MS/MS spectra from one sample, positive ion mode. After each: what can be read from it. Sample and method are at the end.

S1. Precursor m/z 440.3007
363.2527 999 C22H35O4+ loss of C2H7NO2
193.1587 895 C13H21O+
303.2313 783 C20H31O2+ loss of C4H11NO4
221.1534 652 C14H21O2+
133.1013 551 C10H13+
135.1170 460 C10H15+
81.0705 454 C6H9+
119.0858 454 C9H11+
285.2212 387
107.0858 375 C8H11+
151.1119 360 C10H15O+
95.0858 349 C7H11+
121.1014 327 C9H13+
211.1324 278 C12H19O3+
93.0704 273 C7H9+
109.1013 238 C8H13+
175.1483 212 C13H19+
147.1169 208 C11H15+
Interpretation: C24H42NO6+; most likely C24H38O6 as [M+NH4]+. No structure assigned. Estimated probability 0.92. Energy setting: 27.5.

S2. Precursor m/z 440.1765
167.0704 999 C9H11O3+
149.0598 587 C9H9O2+
93.0704 515 C7H9+
121.0651 304 C8H9O+
91.0548 170 C7H7+
95.0497 129 C6H7O+
57.0343 93 C3H5O+
97.0290 83 C5H5O2+
79.0550 65 C6H7+
85.0288 53 C4H5O2+
113.0964 52 C7H13O+
168.0730 48
353.1210 47
81.0340 46 C5H5O+
139.0753 35
107.0496 34
131.1067 33
150.0633 33
Interpretation: C17H30NO12+; most likely C17H26O12 as [M+NH4]+. No structure assigned. Estimated probability 0.96. Energy setting: 27.5.
Chance of each structure for C17H26O12 [M+NH4]+: CC(=O)OC1(C)CC(O)C2(O)C=COC(OC3OC(CO)C(O)C(O)(O)C3O)C12 (12%); COC(=O)C(CO)OC(OC1OC=CC2(O)C(O)CC(C)(O)C12)C(O)C(=O)OC (10%); CC1(OC(=O)CO)CC(O)C2(O)C=COC(OC3OC(CO)C(O)C(O)C3O)C12 (in silico) (5%); not listed (73%)

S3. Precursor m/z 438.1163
144.0210 999 C6H7ClNO+
126.0106 765 C6H5ClN+
306.0736 482 C12H17ClNO6+ loss of C5H8O4
85.0290 180 C4H5O2+
73.0292 127 C3H5O2+
57.0344 56 C3H5O+
69.0343 54 C4H5O+
97.0288 31
127.0391 31
Interpretation: C17H25ClNO10+; most likely C17H24ClNO10 as [M+H]+. No structure assigned. Estimated probability 0.99. Energy setting: 27.5.
Chance of each structure for C17H24ClNO10 [M+H]+: OC1COC(OCC2OC(OCc3ccc(Cl)nc3)C(O)C(O)C2O)C(O)C1O (in silico) (20%); not listed (80%)

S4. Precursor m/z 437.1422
289.0528 999 C9H14NaO9+ loss of C10H12O
437.1421 875 precursor
149.0961 690 C10H13O+
189.0910 221 C12H13O2+
393.1520 188 C18H26NaO8+ loss of CO2
119.0858 184 C9H11+
245.0631 104 C8H14NaO7+ loss of C11H12O3
91.0548 96 C7H7+
117.0700 88 C9H9+
203.0523 51 C6H12NaO6+
185.0966 39
351.1425 39
290.0560 37
Interpretation: C19H26NaO10+; most likely C19H26O10 as [M+Na]+. No structure assigned. Estimated probability 0.99. Energy setting: 27.5.

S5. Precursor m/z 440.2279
189.0908 999 C12H13O2+
303.1226 414
345.1690 320 C20H25O5+ loss of C2H9NO3
285.1125 246
363.1801 238 C20H27O6+ loss of C2H7NO2
327.1573 224
422.2071 220
207.1019 186 C12H15O3+
119.0857 175 C9H11+
177.0907 154 C11H13O2+
275.1271 151
133.1009 146 C10H13+
243.1011 144
70.0658 143
145.1011 140 C11H13+
161.0959 138 C11H13O+
187.1113 126 C13H15O+
135.0805 124 C9H11O+
Interpretation: C22H34NO8+; most likely C22H30O8 as [M+NH4]+. No structure assigned. Estimated probability 0.92. Energy setting: 27.5.

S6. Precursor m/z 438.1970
155.1065 999 C9H15O2+
109.1015 692 C8H13+
85.0290 422 C4H5O2+
67.0550 319 C5H7+
127.0391 298 C6H7O3+
137.0959 272 C9H13O+
105.0185 214 C3H5O4+
109.0287 214 C6H5O2+
69.0342 206 C4H5O+
87.0082 191 C3H3O3+
81.0341 178 C5H5O+
95.0859 156 C7H11+
97.0288 141 C5H5O2+
163.0390 107 C9H7O3+
99.0445 98 C5H7O2+
119.0855 89 C9H11+
173.1169 79 C9H17O3+
213.0394 75 C9H9O6+
Interpretation: C18H32NO11+; most likely C18H28O11 as [M+NH4]+. No structure assigned. Estimated probability 0.99. Energy setting: 27.5.

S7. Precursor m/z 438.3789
89.0603 999
57.0707 768 C4H9+
71.0863 615 C5H11+
133.0860 603
239.1488 422 C10H23O6+ loss of C13H29N
85.1017 372 C6H13+
421.3528 302 C23H49O6+ loss of NH3
177.1123 161
99.1175 77 C7H15+
69.0706 69 C5H9+
113.1328 52 C8H17+
151.0968 52 C6H15O4+
127.1481 42 C9H19+
73.0654 39
195.1228 36
97.1016 35
Interpretation: C23H52NO6+; most likely C23H48O6 as [M+NH4]+. No structure assigned. Likely class: Organooxygen compounds. Estimated probability 0.99. Energy setting: 27.5.
Chance of each structure for C23H48O6 [M+NH4]+: 2-[2-[2-[2-(2-tridecoxyethoxy)ethoxy]ethoxy]ethoxy]ethanol, CCCCCCCCCCCCCOCCOCCOCCOCCOCCO (30%); not listed (70%)

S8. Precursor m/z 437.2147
437.2140 999 precursor
189.0909 266 C12H13O2+
289.0531 112
149.0961 95 C10H13O+
369.1518 52 C16H26NaO8+ loss of C5H8
257.1508 45 C15H22NaO2+ loss of C6H12O6
203.0531 43 C6H12NaO6+
119.0854 38 C9H11+
187.0753 37 C12H11O2+
393.1530 37 C18H26NaO8+ loss of C3H8
185.0962 30 C13H13O+
159.0798 29 C11H11O+
69.0343 21 C4H5O+
85.0289 21 C4H5O2+
91.0548 21 C7H7+
172.0884 21
171.0803 19 C12H11O+
190.0947 19
Interpretation: C21H34NaO8+; most likely C21H34O8 as [M+Na]+. No structure assigned. Estimated probability 0.95. Energy setting: 27.5.

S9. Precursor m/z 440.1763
151.0754 999 C9H11O2+
123.0807 622 C8H11O+
167.0704 313 C9H11O3+
105.0703 214 C8H9+
133.0648 173 C9H9O+
93.0705 156 C7H9+
149.0598 135 C9H9O2+
95.0862 89 C7H11+
121.0648 88 C8H9O+
91.0546 54 C7H7+
169.0859 50 C9H13O3+
270.0953 39
79.0548 35
95.0496 35
107.0494 35
85.0289 33
Interpretation: Ion formula probably C17H30NO12+. Likely class: Prenol lipids. Estimated probability 0.76. Energy setting: 27.5.

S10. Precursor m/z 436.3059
207.0651 999 C11H11O4+
163.0388 963 C9H7O3+
436.3056 939 precursor
256.2633 610 C16H34NO+ loss of C9H8O4
88.0763 264 C4H10NO+
70.0659 202 C4H8N+
102.0918 199 C5H12NO+
57.0707 68 C4H9+
135.0440 56 C8H7O2+
257.2664 35
103.0183 32
Interpretation: Ion formula probably C25H42NO5+. Estimated probability 0.80. Energy setting: 27.5.

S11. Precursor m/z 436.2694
299.2003 999 C20H27O2+ loss of C4H11NO4
153.0910 433 C9H13O2+
119.0858 400 C9H11+
207.0651 379 C11H11O4+
105.0702 369 C8H9+
163.0389 317 C9H7O3+
107.0860 316 C8H11+
229.1224 293 C15H17O2+
95.0860 274 C7H11+
133.1012 261 C10H13+
256.2633 260 C16H34NO+ loss of C8H4O5
111.0444 246 C6H7O2+
147.1167 228 C11H15+
67.0551 211 C5H7+
109.1015 198 C8H13+
93.0704 190 C7H9+
217.1225 186 C14H17O2+
91.0546 159 C7H7+
Interpretation: The ion is C24H38NO6+. Estimated probability 1.00. Energy setting: 27.5.

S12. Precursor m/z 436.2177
107.0859 999 C8H11+
93.0704 875 C7H9+
135.1168 638 C10H15+
85.0290 621 C4H5O2+
127.0391 383 C6H7O3+
105.0185 323
87.0083 272
97.0287 268 C5H5O2+
145.0498 260 C6H9O4+
69.0343 249 C4H5O+
95.0860 220 C7H11+
91.0548 210 C7H7+
79.0550 164 C6H7+
81.0340 159 C5H5O+
109.0287 138 C6H5O2+
231.0501 120
55.0187 89 C3H3O+
105.0703 82 C8H9+
Interpretation: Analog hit: 2-[(2E)-4-hydroxy-3,7-dimethylocta-2,6-dienoxy]-6-(hydroxymethyl)oxane-3,4,5-triol | CC(C)=CCC(O)C(C)=CCOC1OC(CO)C(O)C(O)C1O | [M+NH4]+ | delta +86.0004 | +C3H2O3. So [M+NH4]+ of C19H30O10. Treat the relationship as a lead only. Energy setting: 27.5.

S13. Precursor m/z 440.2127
131.1067 999 C7H15O2+
97.0288 384 C5H5O2+
73.0291 373 C3H5O2+
57.0344 279 C3H5O+
95.0860 272 C7H11+
163.0390 248 C9H7O3+
161.0445 213 C6H9O5+
115.0393 172 C5H7O3+
85.0290 138 C4H5O2+
113.0965 137 C7H13O+
69.0342 129 C4H5O+
71.0499 46 C4H7O+
135.0442 46 C8H7O2+
113.0238 40 C5H5O3+
61.0291 38
143.0340 37
193.0845 36
81.0342 35
Interpretation: C18H34NO11+; most likely C18H30O11 as [M+NH4]+. No structure assigned. Estimated probability 0.99. Energy setting: 27.5.

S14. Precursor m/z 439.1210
439.1208 999 precursor
395.1308 347 C17H24NaO9+ loss of CO2
151.0751 62 C9H11O2+
353.1202 60 C15H22NaO8+ loss of C3H2O3
123.0806 32 C8H11O+
271.0435 30 C9H12NaO8+ loss of C9H12O3
191.0679 26 C9H12NaO3+
160.0509 24
377.1216 24 C17H22NaO8+ loss of CH2O3
105.0702 22 C8H9+
396.1352 21
196.0727 17
227.0531 15 C8H12NaO6+
192.0772 14
98.0968 12
133.0644 12
Interpretation: C18H24NaO11+; most likely C18H24O11 as [M+Na]+. No structure assigned. Estimated probability 0.95. Energy setting: 27.5.

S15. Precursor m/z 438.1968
151.0753 999 C9H11O2+
123.0806 613 C8H11O+
133.0648 238 C9H9O+
105.0702 160 C8H9+
155.1066 149 C9H15O2+
95.0860 129 C7H11+
109.1014 109 C8H13+
97.0289 96 C5H5O2+
67.0550 82 C5H7+
85.0290 71 C4H5O2+
127.0389 60 C6H7O3+
69.0342 59 C4H5O+
111.0444 42 C6H7O2+
137.0959 37
81.0704 31
Interpretation: C18H32NO11+ fits the precursor and fragments; [M+NH4]+ of C18H28O11. Structure not assigned. Energy setting: 27.5.

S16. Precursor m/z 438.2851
147.1168 999 C11H15+
81.0706 297 C6H9+
173.1327 236 C13H17+
105.0703 187 C8H9+
255.2105 163 C19H27+ loss of C5H13NO6
119.0857 157 C9H11+
157.1013 137 C12H13+
283.2056 137
171.1168 120 C13H15+
145.1015 102 C11H13+
201.1274 98 C14H17O+
131.0854 96 C10H11+
91.0548 94 C7H7+
133.1017 88 C10H13+
109.1017 80 C8H13+
79.0549 74 C6H7+
159.1170 68 C12H15+
269.1362 66
Interpretation: C24H40NO6+; most likely C24H36O6 as [M+NH4]+. No structure assigned. Estimated probability 0.92. Energy setting: 27.5.

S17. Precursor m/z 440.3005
159.1170 999 C12H15+
81.0705 645 C6H9+
119.0857 599 C9H11+
267.2106 519
145.1010 496 C11H13+
105.0702 491 C8H9+
157.1010 475 C12H13+
131.0856 399 C10H11+
133.1012 392 C10H13+
95.0860 369 C7H11+
107.0861 349 C8H11+
109.1014 289 C8H13+
171.1165 289 C13H15+
93.0703 285 C7H9+
285.2207 267
91.0548 260 C7H7+
185.1320 259 C14H17+
187.1477 246 C14H19+
Interpretation: C24H42NO6+; most likely C24H38O6 as [M+NH4]+. No structure assigned. Estimated probability 0.99. Energy setting: 27.5.

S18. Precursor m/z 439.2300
439.2304 999 precursor
259.1667 564 C15H24NaO2+ loss of C6H12O6
203.0525 396 C6H12NaO6+
133.1012 143 C10H13+
137.0960 54 C9H13O+
105.0700 49 C8H9+
191.1427 43 C13H19O+
91.0547 26 C7H7+
260.1700 26
107.0860 21
79.0548 19
121.1017 17
Interpretation: C21H36NaO8+; most likely C21H36O8 as [M+Na]+. No structure assigned. Estimated probability 0.96. Energy setting: 27.5.

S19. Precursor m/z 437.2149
189.0910 999 C12H13O2+
437.2141 859 precursor
203.0526 201 C6H12NaO6+
257.1509 47 C15H22NaO2+ loss of C6H12O6
190.0942 46
185.0960 37
187.0755 37
365.1573 36
Interpretation: C21H34NaO8+; most likely C21H34O8 as [M+Na]+. No structure assigned. Likely class: Prenol lipids. Estimated probability 0.98. Energy setting: 27.5.

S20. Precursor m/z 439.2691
81.0705 999 C6H9+
127.0755 612 C7H11O2+
361.2373 502 C22H33O4+ loss of C2H6O3
109.0652 448 C7H9O+
421.2581 416 C24H37O6+ loss of H2O
79.0549 271 C6H7+
163.1117 202 C11H15O+
85.0654 190 C5H9O+
121.1014 173 C9H13+
107.0859 168 C8H11+
119.0858 147 C9H11+
93.0703 136 C7H9+
145.1011 127 C11H13+
301.2159 126 C20H29O2+ loss of C4H10O5
151.1119 124 C10H15O+
133.1013 122 C10H13+
105.0702 120 C8H9+
283.2052 98
Interpretation: Ion formula probably C24H39O7+. Estimated probability 0.84. Energy setting: 27.5.

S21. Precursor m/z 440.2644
313.1796 999 C20H25O3+ loss of C3H13NO4
331.1899 713 C20H27O4+ loss of C3H11NO3
191.1430 595 C13H19O+
95.0495 383 C6H7O+
123.0805 341 C8H11O+
209.1531 319 C13H21O2+
81.0341 226 C5H5O+
173.1319 218 C13H17+
109.1015 202 C8H13+
151.1119 199 C10H15O+
179.1063 181 C11H15O2+
97.0654 175 C6H9O+
295.1696 169 C20H23O2+ loss of C3H15NO5
67.0550 167 C5H7+
105.0702 163 C8H9+
391.2113 158 C22H31O6+ loss of CH7NO
69.0707 142 C5H9+
219.1380 139 C14H19O2+
Interpretation: C23H38NO7+; most likely C23H34O7 as [M+NH4]+. No structure assigned. Estimated probability 0.99. Energy setting: 27.5.

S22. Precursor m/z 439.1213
439.1206 999 precursor
289.0526 618 C9H14NaO9+ loss of C9H10O2
395.1305 95
245.0627 63 C8H14NaO7+ loss of C10H10O4
271.0422 59 C9H12NaO8+ loss of C9H12O3
317.0471 44
203.0529 26 C6H12NaO6+
70.0658 24
227.0529 24
290.0567 21
Interpretation: C18H24NaO11+; most likely C18H24O11 as [M+Na]+. No structure assigned. Estimated probability 0.99. Energy setting: 27.5.

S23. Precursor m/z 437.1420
289.0526 999 C9H14NaO9+ loss of C10H12O
437.1413 802 precursor
149.0960 623 C10H13O+
119.0856 225 C9H11+
189.0908 206 C12H13O2+
393.1514 198 C18H26NaO8+ loss of CO2
245.0629 114 C8H14NaO7+ loss of C11H12O3
91.0547 101 C7H7+
117.0701 76 C9H9+
351.1416 32
Interpretation: C19H26NaO10+; most likely C19H26O10 as [M+Na]+. No structure assigned. Estimated probability 0.99. Energy setting: 27.5.

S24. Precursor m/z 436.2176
107.0858 999 C8H11+
93.0704 835 C7H9+
85.0290 611 C4H5O2+
135.1169 523 C10H15+
127.0391 445 C6H7O3+
97.0288 280 C5H5O2+
105.0186 276
145.0495 227 C6H9O4+
109.0287 213 C6H5O2+
87.0082 203
81.0341 197 C5H5O+
91.0548 197 C7H7+
69.0342 196 C4H5O+
159.0285 156 C6H7O5+
79.0548 135 C6H7+
95.0860 125 C7H11+
81.0705 103 C6H9+
99.0444 97 C5H7O2+
Interpretation: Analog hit: 2-[(2E)-4-hydroxy-3,7-dimethylocta-2,6-dienoxy]-6-(hydroxymethyl)oxane-3,4,5-triol | CC(C)=CCC(O)C(C)=CCOC1OC(CO)C(O)C(O)C1O | [M+NH4]+ | delta +86.0004 | +C3H2O3. Likely C19H30O10, observed as [M+NH4]+. Likely change: a malonyl group added. The formula is firmer than the structure. Energy setting: 27.5.

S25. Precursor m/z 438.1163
144.0210 999 C6H7ClNO+
126.0106 765 C6H5ClN+
306.0736 482 C12H17ClNO6+ loss of C5H8O4
85.0290 180 C4H5O2+
73.0292 127 C3H5O2+
57.0344 56 C3H5O+
69.0343 54 C4H5O+
97.0288 31
127.0391 31
Interpretation: C17H25ClNO10+; most likely C17H24ClNO10 as [M+H]+. No structure assigned. Estimated probability 0.99. Energy setting: 27.5.
Chance of each structure for C17H24ClNO10 [M+H]+: OC1COC(OCC2OC(OCc3ccc(Cl)nc3)C(O)C(O)C2O)C(O)C1O (in silico) (20%); not listed (80%)

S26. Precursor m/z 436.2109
69.0706 999 C5H9+
162.0219 826 C5H8NO3S+
130.0500 561 C5H8NO3+
168.0655 560 C8H10NO3+
290.1419 501 C13H24NO4S+ loss of C5H10N2O3
84.0450 420 C4H6NO+
116.0166 419 C4H6NOS+
272.1314 419 C13H22NO3S+ loss of C5H12N2O4
87.0269 360 C4H7S+
161.0993 286 C8H17OS+
361.1786 284 C16H29N2O5S+ loss of C2H5NO2
143.0887 234 C8H15S+
307.1681 230 C13H27N2O4S+ loss of C5H7NO3
187.1149 215 C10H19OS+
144.0113 188 C5H6NO2S+
159.0841 186 C8H15OS+
122.0603 177 C7H8NO+
112.0396 166 C5H6NO2+
Interpretation: C18H34N3O7S+; most likely C18H33N3O7S as [M+H]+. No structure assigned. Estimated probability 0.95. Energy setting: 27.5.

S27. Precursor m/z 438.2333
81.0705 999 C6H9+
105.0185 446 C3H5O4+
85.0290 416 C4H5O2+
95.0860 412 C7H11+
137.1328 278 C10H17+
127.0392 262 C6H7O3+
87.0082 204 C3H3O3+
69.0343 164 C4H5O+
97.0289 149 C5H5O2+
155.1432 141 C10H19O+
364.1220 125
145.0496 124 C6H9O4+
133.1016 113 C10H13+
69.0706 105 C5H9+
67.0548 95 C5H7+
79.0549 71 C6H7+
109.0287 70 C6H5O2+
81.0340 65 C5H5O+
Interpretation: C19H36NO10+; most likely C19H32O10 as [M+NH4]+. No structure assigned. Estimated probability 0.97. Energy setting: 27.5.

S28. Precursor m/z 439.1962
97.0289 999 C5H5O2+
107.0859 727 C8H11+
109.0651 665 C7H9O+
81.0705 643 C6H9+
93.0704 625 C7H9+
191.1430 602 C13H19O+
105.0703 599 C8H9+
81.0342 586 C5H5O+
121.1013 573 C9H13+
95.0497 566 C6H7O+
109.0289 509 C6H5O2+
109.1014 501 C8H13+
119.0857 496 C9H11+
439.1967 455 precursor
79.0549 441 C6H7+
69.0342 427 C4H5O+
127.0390 416 C6H7O3+
133.1012 413 C10H13+
Interpretation: The ion is C22H31O9+. Estimated probability 0.99. Energy setting: 27.5.

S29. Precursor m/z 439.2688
93.0704 999 C7H9+
277.2158 930
81.0705 823 C6H9+
79.0548 755 C6H7+
85.0290 618
91.0548 587 C7H7+
67.0550 559 C5H7+
105.0704 559 C8H9+
95.0859 508 C7H11+
135.1167 492 C10H15+
107.0857 455 C8H11+
121.1011 450 C9H13+
119.0856 446 C9H11+
69.0706 431 C5H9+
109.1015 430 C8H13+
145.1013 423 C11H13+
69.0343 422
289.2165 413 C19H29O2+ loss of C5H10O5
Interpretation: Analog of Oxandrolone (CC12COC(=O)CC1CCC1C2CCC2(C)C1CCC2(C)O); mass difference +132.0423, +C5H8O4. That gives C24H38O7 ([M+H]+). The formula is firmer than the structure. Energy setting: 27.5.

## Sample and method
Source given for the study: Leonurus japonicus
Mass spectrometer: Q Exactive
Project: Reference metabolome of Leonurus japonicus, several tissues, redundant spectra removed
